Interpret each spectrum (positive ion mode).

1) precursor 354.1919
Big peaks, above 50% of base peak:
354.191 [C18H28NO6+ precursor]	294.170 [C16H24NO4+ (loss of C2H4O2)]
Mid-size peaks, 10-50%:
88.039 [C3H6NO2+]	95.086 [C7H11+]	80.050 [C5H6N+]	262.144 [C15H20NO3+ (loss of C3H8O3)]	202.122 [C13H16NO+]	234.149 [C14H20NO2+]	203.106 [C13H15O2+]	166.086 [C9H12NO2+]	175.112 [C12H15O+]	140.070 [C7H10NO2+]
Small peaks, below 10%:
205.122 [C13H17O2+]	230.118	155.107 [C9H15O2+]	102.055 [C4H8NO2+]	161.096 [C11H13O+]	119.086 [C9H11+]	322.165 [C17H24NO5+ (loss of CH4O)]	336.217	207.138 [C13H19O2+]	157.101 [C12H13+]	173.096 [C12H13O+]	174.128 [C12H16N+]	206.118 [C12H16NO2+]	133.101 [C10H13+]	177.091 [C11H13O2+]	146.096 [C10H12N+]	226.108 [C11H16NO4+]	145.101 [C11H13+]	235.133 [C14H19O3+]	304.190	179.107 [C11H15O2+]	152.071 [C8H10NO2+]	94.065 [C6H8N+]	217.123 [C14H17O2+]
Annotation?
Likely formula C18H27NO6 ([M+H]+, ion C18H28NO6+). Estimated probability 0.97. tR 4.7 min.
Possible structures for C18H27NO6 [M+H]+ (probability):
  COC(=O)CC1C(C(C)=CC=CC(C)C(=O)OC)CNC1C(=O)OC (in silico) (0.14)
  not listed (0.86)

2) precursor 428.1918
Big peaks, above 50% of base peak:
393.155 [C20H25O8+ (loss of H2O + NH3)]	333.135 [C18H21O6+ (loss of C2H9NO3)]	379.141 [C19H23O8+ (loss of CH7NO)]	361.130 [C19H21O7+ (loss of CH9NO2)]	315.124 [C18H19O5+]	411.171	375.145 [C20H23O7+ (loss of 2 H2O + NH3)]	347.151 [C19H23O6+ (loss of CH7NO3)]
Mid-size peaks, 10-50%:
287.129 [C17H19O4+]	273.113	365.161	343.119 [C19H19O6+ (loss of CH11NO3)]	301.108 [C17H17O5+]	393.116	255.102	319.119 [C17H19O6+]	351.146 [C18H23O7+ (loss of C2H7NO2)]	428.192 [C20H30NO9+ precursor]	333.097 [C17H17O7+ (loss of C3H13NO2)]	365.123 [C18H21O8+ (loss of C2H9NO)]	411.126	379.102	347.113 [C18H19O7+ (loss of C2H11NO2)]	259.098	287.093	245.117 [C15H17O3+]	269.118 [C17H17O3+]	305.140	283.097 [C17H15O4+]	351.108 [C17H19O8+ (loss of C3H11NO)]	305.103	227.107 [C15H15O2+]	201.091 [C13H13O2+]	241.123	297.113 [C18H17O4+]	259.133 [C16H19O3+]
What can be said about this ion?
Likely formula C20H26O9 ([M+NH4]+, ion C20H30NO9+). Estimated probability 0.98. tR 4.7 min.

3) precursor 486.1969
Big peaks, above 50% of base peak:
451.160 [C22H27O10+ (loss of H2O + NH3)]	419.135 [C21H23O9+ (loss of CH9NO2)]	391.140 [C20H23O8+ (loss of C2H9NO3)]	373.128 [C20H21O7+]	437.149	359.113 [C19H19O7+]	433.145
Mid-size peaks, 10-50%:
469.173	401.118	345.134 [C19H21O6+]	331.118	313.107	405.159	341.102 [C19H17O6+]	299.091	327.123 [C19H19O5+]	377.124 [C19H21O8+]	299.128	271.096	285.112	317.102	409.154	387.144 [C21H23O7+ (loss of CH9NO4)]	355.117 [C20H19O6+]	345.097	355.151	363.145 [C19H23O7+]	243.102 [C15H15O3+]	315.123	295.097	215.106 [C14H15O2+]	269.117	387.105	267.104 [C20H13N+•]	423.175 [C17H29NO11+•]	405.109
What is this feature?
The ion is C22H32NO11+. Estimated probability 0.99. tR 4.7 min.

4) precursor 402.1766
Big peaks, above 50% of base peak:
86.097	367.138 [C18H23O8+ (loss of H2O + NH3)]	307.118 [C16H19O6+ (loss of C2H9NO3)]
Mid-size peaks, 10-50%:
353.123 [C17H21O8+ (loss of CH7NO)]	335.113 [C17H19O7+ (loss of CH9NO2)]	385.148 [C18H25O9+ (loss of NH3)]	289.107 [C16H17O5+]	339.144 [C17H23O7+ (loss of CH5NO2)]	275.092 [C15H15O5+]	349.128 [C18H21O7+ (loss of 2 H2O + NH3)]	325.128 [C16H21O7+ (loss of C2H7NO2)]	321.134 [C17H21O6+ (loss of CH7NO3)]	247.096	146.118	261.112 [C15H17O4+]	293.102 [C15H17O6+]	219.102 [C13H15O3+]	279.123 [C15H19O5+]	317.103 [C17H17O6+ (loss of CH11NO3)]	367.176	229.087	265.107 [C14H17O5+]	321.097 [C16H17O7+ (loss of C2H11NO2)]	349.165	205.086 [C12H13O3+]	257.150	233.117 [C14H17O3+]	257.081 [C15H13O4+]	335.149	307.081 [C15H15O7+ (loss of C3H13NO2)]	201.091 [C13H13O2+]	259.202	303.123 [C17H19O5+ (loss of CH9NO4)]	233.082	289.143 [C17H21O4+]	203.107 [C13H15O2+]
Which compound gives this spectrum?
The ion is C18H28NO9+. Estimated probability 1.00. tR 4.8 min.

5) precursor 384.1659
Big peaks, above 50% of base peak:
367.139 [C18H23O8+ (loss of NH3)]	349.128 [C18H21O7+ (loss of H2O + NH3)]	384.166 [C18H26NO8+ precursor]	349.165	352.140 [C17H22NO7+ (loss of CH4O)]	335.113 [C17H19O7+ (loss of CH7NO)]	289.107 [C16H17O5+ (loss of C2H9NO3)]	321.134 [C17H21O6+ (loss of CH5NO2)]
Mid-size peaks, 10-50%:
367.176	261.112 [C15H17O4+]	317.102 [C17H17O6+ (loss of CH9NO2)]	366.157	307.118 [C16H19O6+ (loss of C2H7NO2)]	334.130 [C17H20NO6+ (loss of CH6O2)]	306.135 [C16H20NO5+ (loss of C2H6O3)]	303.123 [C17H19O5+ (loss of CH7NO3)]	331.155	324.146 [C16H22NO6+ (loss of C2H4O2)]	292.119 [C15H18NO5+ (loss of C3H8O3)]	243.102 [C15H15O3+]	303.159	331.117 [C18H19O6+ (loss of 2 H2O + NH3)]	215.107 [C14H15O2+]	317.139	320.114 [C16H18NO6+ (loss of C2H8O2)]	275.127 [C16H19O4+]	289.143 [C17H21O4+ (loss of CH5NO4)]	201.091 [C13H13O2+]	271.131	275.092 [C15H15O5+]	271.100	274.108 [C15H16NO4+]	229.086	229.123 [C15H17O2+]	245.117 [C15H17O3+]	257.117 [C16H17O3+]
What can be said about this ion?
The ion is C18H26NO8+. Estimated probability 0.99. tR 4.8 min.

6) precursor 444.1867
Big peaks, above 50% of base peak:
117.055 [C5H9O3+]
Mid-size peaks, 10-50%:
59.049 [C3H7O+]	409.148 [C20H25O9+ (loss of H2O + NH3)]	377.122 [C19H21O8+ (loss of CH9NO2)]	395.134 [C19H23O9+ (loss of CH7NO)]	349.129 [C18H21O7+ (loss of C2H9NO3)]	331.118 [C18H19O6+]
Small peaks, below 10%:
161.081 [C7H13O4+]	427.160 [C20H27O10+ (loss of NH3)]	303.123 [C17H19O5+]	391.138 [C20H23O8+ (loss of 2 H2O + NH3)]	289.107	363.144 [C19H23O7+ (loss of CH7NO3)]	317.102 [C17H17O6+]	381.157	335.113 [C17H19O7+]	359.113 [C19H19O7+ (loss of CH11NO3)]	444.184 [C20H30NO10+ precursor]	299.092 [C17H15O5+]	367.139 [C18H23O8+ (loss of C2H7NO2)]	243.102 [C15H15O3+]	271.097	261.112 [C15H17O4+]	285.112 [C17H17O4+]	321.133	317.139	345.134	275.092	331.155	363.107	391.177	359.150	257.117	275.128	247.097	231.102
What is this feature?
Likely formula C20H26O10 ([M+NH4]+, ion C20H30NO10+). Estimated probability 0.86. tR 4.8 min.

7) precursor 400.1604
Big peaks, above 50% of base peak:
59.049 [C3H7O+]	365.160	365.122 [C18H21O8+ (loss of H2O + NH3)]	383.133 [C18H23O9+ (loss of NH3)]	351.107 [C17H19O8+ (loss of CH7NO)]	305.102 [C16H17O6+ (loss of C2H9NO3)]	89.060 [C4H9O2+]
Mid-size peaks, 10-50%:
323.113 [C16H19O7+ (loss of C2H7NO2)]	333.134	383.171	333.097 [C17H17O7+ (loss of CH9NO2)]	337.128 [C17H21O7+ (loss of CH5NO2)]	287.128 [C17H19O4+]	347.149	368.133 [C17H22NO8+ (loss of CH4O)]	305.138 [C17H21O5+ (loss of CH5NO4)]	351.145	319.154	133.086 [C6H13O3+]	319.118 [C17H19O6+ (loss of CH7NO3)]	287.092 [C16H15O5+]	308.113 [C15H18NO6+ (loss of C3H8O3)]	117.055 [C5H9O3+]	259.097 [C15H15O4+]	273.112 [C16H17O4+]	117.091 [C6H13O2+]	277.107 [C15H17O5+]	315.123	291.123 [C16H19O5+]	245.081	340.140 [C16H22NO7+ (loss of C2H4O2)]	259.133 [C16H19O3+]	103.076 [C5H11O2+]	245.118 [C15H17O3+]	350.124 [C17H20NO7+ (loss of CH6O2)]	217.086 [C13H13O3+]
Which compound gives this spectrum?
The ion is C18H26NO9+. Estimated probability 1.00. tR 4.8 min.

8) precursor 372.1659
Big peaks, above 50% of base peak:
337.129 [C17H21O7+ (loss of H2O + NH3)]	355.138 [C17H23O8+ (loss of NH3)]	323.114 [C16H19O7+ (loss of CH7NO)]	277.108 [C15H17O5+ (loss of C2H9NO3)]	305.103 [C16H17O6+ (loss of CH9NO2)]
Mid-size peaks, 10-50%:
309.135 [C16H21O6+ (loss of CH5NO2)]	295.118 [C15H19O6+ (loss of C2H7NO2)]	231.102 [C14H15O3+]	291.124 [C16H19O5+ (loss of CH7NO3)]	337.166	259.097 [C15H15O4+]	217.086	340.139 [C16H22NO7+ (loss of CH4O)]	249.112 [C14H17O4+]	319.119 [C17H19O6+ (loss of 2 H2O + NH3)]	96.081	372.166 [C17H26NO8+ precursor]	112.112	235.097 [C13H15O4+]	263.092 [C14H15O5+]	245.081 [C14H13O4+]	189.091 [C12H13O2+]	319.155	280.119 [C14H18NO5+ (loss of C3H8O3)]	263.127 [C15H19O4+]	203.107 [C13H15O2+]	294.136	291.160	245.117 [C15H17O3+]	287.092 [C16H15O5+ (loss of CH11NO3)]	173.096 [C12H13O+]	233.117 [C14H17O3+]	259.132 [C16H19O3+]	322.131	341.124 [C16H21O8+ (loss of CH5N)]	177.091 [C11H13O2+]
What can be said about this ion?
The ion is C17H26NO8+. Estimated probability 1.00. tR 4.8 min.

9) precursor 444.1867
Big peaks, above 50% of base peak:
117.055 [C5H9O3+]	409.147	349.128 [C18H21O7+ (loss of C2H9NO3)]	377.123 [C19H21O8+ (loss of CH9NO2)]	395.134 [C19H23O9+ (loss of CH7NO)]	331.118 [C18H19O6+]	59.049 [C3H7O+]
Mid-size peaks, 10-50%:
303.123 [C17H19O5+]	363.144 [C19H23O7+ (loss of CH7NO3)]	427.161 [C20H27O10+ (loss of NH3)]	289.107	317.102 [C17H17O6+]	89.060 [C4H9O2+]	271.096	391.134	359.112 [C19H19O7+ (loss of CH11NO3)]	367.139 [C18H23O8+ (loss of C2H7NO2)]	335.113 [C17H19O7+]	381.158	243.102 [C15H15O3+]	261.112 [C15H17O4+]	299.092 [C17H15O5+]	285.112 [C17H17O4+]	317.139 [C18H21O5+]	321.134 [C17H21O6+]	103.076 [C5H11O2+]	363.107 [C18H19O8+ (loss of C2H11NO2)]	331.155 [C19H23O5+]	313.107 [C18H17O5+]	275.092	345.097 [C18H17O7+ (loss of C2H13NO3)]	391.185 [C17H29NO9+•]	359.150	257.081	275.128 [C16H19O4+]	307.118 [C16H19O6+]
Best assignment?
The ion is C20H30NO10+. Estimated probability 1.00. tR 4.9 min.

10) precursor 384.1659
Big peaks, above 50% of base peak:
367.138 [C18H23O8+ (loss of NH3)]	349.128 [C18H21O7+ (loss of H2O + NH3)]	349.165	352.140 [C17H22NO7+ (loss of CH4O)]	335.113 [C17H19O7+ (loss of CH7NO)]
Mid-size peaks, 10-50%:
289.107 [C16H17O5+ (loss of C2H9NO3)]	321.133 [C17H21O6+ (loss of CH5NO2)]	384.166 [C18H26NO8+ precursor]	367.176	307.118 [C16H19O6+ (loss of C2H7NO2)]	331.154	317.102 [C17H17O6+ (loss of CH9NO2)]	303.123 [C17H19O5+ (loss of CH7NO3)]	261.112 [C15H17O4+]	334.129 [C17H20NO6+ (loss of CH6O2)]	243.102 [C15H15O3+]	306.135 [C16H20NO5+ (loss of C2H6O3)]	366.153	317.139	289.143 [C17H21O4+ (loss of CH5NO4)]	303.159	292.119 [C15H18NO5+ (loss of C3H8O3)]	271.133 [C17H19O3+]	247.096 [C14H15O4+]	353.123 [C17H21O8+ (loss of CH5N)]	229.087	331.117 [C18H19O6+ (loss of 2 H2O + NH3)]	215.107 [C14H15O2+]	275.091 [C15H15O5+]	275.128 [C16H19O4+]	324.145 [C16H22NO6+ (loss of C2H4O2)]	271.097 [C16H15O4+]	335.150	229.123 [C15H17O2+]	203.106 [C13H15O2+]	274.108 [C15H16NO4+]
Best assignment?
The ion is C18H26NO8+. Estimated probability 0.99. tR 4.9 min.

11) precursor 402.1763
Big peaks, above 50% of base peak:
367.140 [C18H23O8+ (loss of H2O + NH3)]	229.155	307.119 [C16H19O6+ (loss of C2H9NO3)]	86.097	335.114 [C17H19O7+ (loss of CH9NO2)]	353.124 [C17H21O8+ (loss of CH7NO)]	385.148	289.108 [C16H17O5+]	325.130 [C16H21O7+ (loss of C2H7NO2)]	339.145 [C17H23O7+ (loss of CH5NO2)]	257.151
Mid-size peaks, 10-50%:
116.071	261.113 [C15H17O4+]	247.097	321.135 [C17H21O6+ (loss of CH7NO3)]	275.092 [C15H15O5+]	349.129 [C18H21O7+ (loss of 2 H2O + NH3)]	279.124 [C15H19O5+]	229.087	317.103 [C17H17O6+ (loss of CH11NO3)]	293.103 [C15H17O6+]	146.118	219.102 [C13H15O3+]	349.166	265.108 [C14H17O5+]	211.144	303.088 [C16H15O6+ (loss of C2H13NO3)]	201.091 [C13H13O2+]	197.129	367.177	335.150	205.086 [C12H13O3+]	257.080 [C15H13O4+]	293.139 [C16H21O5+]	245.118 [C15H17O3+]	289.144 [C17H21O4+]
Annotation?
The ion is C18H28NO9+. Estimated probability 0.99. tR 4.9 min.

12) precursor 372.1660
Big peaks, above 50% of base peak:
337.128 [C17H21O7+ (loss of H2O + NH3)]	355.139 [C17H23O8+ (loss of NH3)]	323.113 [C16H19O7+ (loss of CH7NO)]	277.107 [C15H17O5+ (loss of C2H9NO3)]	305.102 [C16H17O6+ (loss of CH9NO2)]	295.118 [C15H19O6+ (loss of C2H7NO2)]	309.134 [C16H21O6+ (loss of CH5NO2)]
Mid-size peaks, 10-50%:
340.137	263.092 [C14H15O5+]	337.165	231.102 [C14H15O3+]	217.086	259.097 [C15H15O4+]	249.112 [C14H17O4+]	372.166 [C17H26NO8+ precursor]	291.123 [C16H19O5+ (loss of CH7NO3)]	319.117 [C17H19O6+ (loss of 2 H2O + NH3)]	235.097 [C13H15O4+]	245.081 [C14H13O4+]	280.119 [C14H18NO5+ (loss of C3H8O3)]	189.091 [C12H13O2+]	319.154	263.127 [C15H19O4+]	173.096 [C12H13O+]	203.107 [C13H15O2+]	355.176	305.138	233.118 [C14H17O3+]	291.086 [C15H15O6+ (loss of C2H11NO2)]	308.114 [C15H18NO6+ (loss of C2H8O2)]	259.133 [C16H19O3+]	175.075 [C11H11O2+]	215.107 [C14H15O2+]	281.102 [C14H17O6+ (loss of C3H9NO2)]	277.142 [C16H21O4+ (loss of CH5NO4)]	287.128
What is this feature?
The ion is C17H26NO8+. Estimated probability 1.00. tR 4.9 min.

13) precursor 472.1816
Big peaks, above 50% of base peak:
377.123 [C19H21O8+ (loss of C2H9NO3)]	423.122	437.132	405.110	359.149 [C20H23O6+]	437.185	455.146	359.112 [C19H19O7+]	331.118 [C18H19O6+]	405.156	409.148 [C20H25O9+ (loss of CH5NO2)]	317.102	419.176	299.091	345.097 [C18H17O7+]	387.147	349.129 [C18H21O7+]	391.139 [C20H23O8+ (loss of CH7NO3)]	395.130	285.112
Mid-size peaks, 10-50%:
377.161 [C20H25O7+ (loss of CH5NO4)]	345.134 [C19H21O6+]	271.097	327.123 [C19H19O5+]	299.128 [C18H19O4+]	363.104	363.147	289.108 [C16H17O5+]	313.107 [C18H17O5+]	373.130	327.086 [C18H15O6+]	303.123 [C17H19O5+]	317.139 [C18H21O5+]	243.102 [C15H15O3+]	335.113 [C17H19O7+]	313.144 [C19H21O4+]
Annotation?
Likely formula C21H26O11 ([M+NH4]+, ion C21H30NO11+). Estimated probability 0.95. tR 4.9 min.

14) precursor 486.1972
Big peaks, above 50% of base peak:
451.158 [C22H27O10+ (loss of H2O + NH3)]	419.131	437.146 [C21H25O10+ (loss of CH7NO)]	391.140 [C20H23O8+ (loss of C2H9NO3)]	373.128 [C20H21O7+]	313.107	359.113 [C19H19O7+]	331.118	469.173 [C22H29O11+ (loss of NH3)]
Mid-size peaks, 10-50%:
433.141	285.112	423.168	377.122 [C19H21O8+]	401.117	405.157	345.134 [C19H21O6+]	327.123 [C19H19O5+]	341.102 [C19H17O6+]	355.118 [C20H19O6+]	294.171 [C16H24NO4+]	387.102	271.097	303.123 [C17H19O5+]	409.154	349.129 [C18H21O7+]	269.117	345.097	363.144 [C19H23O7+]	299.128	317.104	401.161	299.092	257.117 [C16H17O3+]	241.123 [C16H17O2+]	255.103 [C16H15O3+]	387.150
Identity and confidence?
The ion is C22H32NO11+. Estimated probability 0.99. tR 5.0 min.

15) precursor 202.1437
Big peaks, above 50% of base peak:
170.117 [C9H16NO2+ (loss of CH4O)]
Mid-size peaks, 10-50%:
125.096 [C8H13O+ (loss of C2H7NO2)]	97.101 [C7H13+]	107.086 [C8H11+ (loss of C2H9NO3)]	135.080 [C9H11O+ (loss of CH9NO2)]	153.091 [C9H13O2+ (loss of CH7NO)]	142.123 [C8H16NO+ (loss of C2H4O2)]
Small peaks, below 10%:
83.086 [C6H11+]	124.112 [C8H14N+ (loss of C2H6O3)]	55.054 [C4H7+]	171.101	67.054	152.107	93.070	79.054	157.122	81.070	69.033
What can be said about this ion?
The ion is C10H20NO3+. Estimated probability 1.00. tR 5.0 min.

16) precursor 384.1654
Big peaks, above 50% of base peak:
367.138 [C18H23O8+ (loss of NH3)]	349.128 [C18H21O7+ (loss of H2O + NH3)]	349.165	352.140 [C17H22NO7+ (loss of CH4O)]	335.113 [C17H19O7+ (loss of CH7NO)]	289.107 [C16H17O5+ (loss of C2H9NO3)]	384.165 [C18H26NO8+ precursor]
Mid-size peaks, 10-50%:
367.176	321.134 [C17H21O6+ (loss of CH5NO2)]	331.155	317.102 [C17H17O6+ (loss of CH9NO2)]	307.118 [C16H19O6+ (loss of C2H7NO2)]	303.159	303.123 [C17H19O5+ (loss of CH7NO3)]	289.143 [C17H21O4+ (loss of CH5NO4)]	317.139	306.135 [C16H20NO5+ (loss of C2H6O3)]	334.130 [C17H20NO6+ (loss of CH6O2)]	243.102 [C15H15O3+]	292.119 [C15H18NO5+ (loss of C3H8O3)]	261.112 [C15H17O4+]	366.157	335.150	271.133 [C17H19O3+]	215.107 [C14H15O2+]	247.097 [C14H15O4+]	320.114 [C16H18NO6+ (loss of C2H8O2)]	271.097 [C16H15O4+]	275.128 [C16H19O4+]	321.170	229.086	331.117 [C18H19O6+ (loss of 2 H2O + NH3)]	324.145 [C16H22NO6+ (loss of C2H4O2)]	243.139 [C16H19O2+]	245.117 [C15H17O3+]	274.109 [C15H16NO4+]
What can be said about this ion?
The ion is C18H26NO8+. Estimated probability 0.99. tR 5.0 min.

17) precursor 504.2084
Big peaks, above 50% of base peak:
437.146 [C21H25O10+ (loss of CH9NO2)]	409.156	469.178	377.124 [C19H21O8+]	455.158	359.113 [C19H19O7+]	451.159 [C22H27O10+ (loss of 2 H2O + NH3)]	391.140 [C20H23O8+]	419.131	331.118	289.107
Mid-size peaks, 10-50%:
317.102	167.070 [C9H11O3+]	153.055 [C8H9O3+]	373.127 [C20H21O7+]	109.065 [C7H9O+]	349.127	405.113	141.055 [C7H9O3+]	299.091	345.134 [C19H21O6+]	313.107	409.108	127.039 [C6H7O3+]	395.134 [C19H23O9+]	275.091 [C15H15O5+]	259.098 [C15H15O4+]	423.120	335.111	233.081 [C13H13O4+]	271.096 [C16H15O4+]	303.123	221.081 [C12H13O4+]	179.070 [C10H11O3+]	181.086 [C10H13O3+]	137.060 [C8H9O2+]
Annotation?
The ion is C22H34NO12+. This ion alone may not settle the call. Estimated probability 0.92. tR 5.0 min.

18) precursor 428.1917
Big peaks, above 50% of base peak:
393.155 [C20H25O8+ (loss of H2O + NH3)]	379.140 [C19H23O8+ (loss of CH7NO)]	361.130 [C19H21O7+ (loss of CH9NO2)]	411.168	333.135 [C18H21O6+ (loss of C2H9NO3)]	315.124 [C18H19O5+]	375.145 [C20H23O7+ (loss of 2 H2O + NH3)]
Mid-size peaks, 10-50%:
287.129 [C17H19O4+]	365.161 [C19H25O7+ (loss of CH5NO2)]	301.108 [C17H17O5+]	273.113	347.151 [C19H23O6+ (loss of CH7NO3)]	351.145 [C18H23O7+ (loss of C2H7NO2)]	319.119 [C17H19O6+]	343.119 [C19H19O6+ (loss of CH11NO3)]	333.097 [C17H17O7+ (loss of C3H13NO2)]	255.102	245.117 [C15H17O3+]	305.139 [C17H21O5+]	259.097	347.113 [C18H19O7+ (loss of C2H11NO2)]	428.193 [C20H30NO9+ precursor]	351.108 [C17H19O8+ (loss of C3H11NO)]	287.093	365.123 [C18H21O8+ (loss of C2H9NO)]	393.116	269.118 [C17H17O3+]	291.124 [C16H19O5+]	379.101	227.107 [C15H15O2+]	411.126	305.103	283.098 [C17H15O4+]	213.091 [C14H13O2+]	231.102 [C14H15O3+]	329.140 [C19H21O5+ (loss of CH9NO4)]
Annotation?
Likely formula C20H26O9 ([M+NH4]+, ion C20H30NO9+). Estimated probability 0.97. tR 5.0 min.

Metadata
Listed for the study as a whole: environmental samples, Synechococcus
Mass spectrometer: Q Exactive
Method: positive mode, Q Exactive, MS2 DDA
Material: marine DOM extract with 45 ug/mL algae extract added
Data set: DOM LCMS Interlab Ring Trial - Lab 2
MassIVE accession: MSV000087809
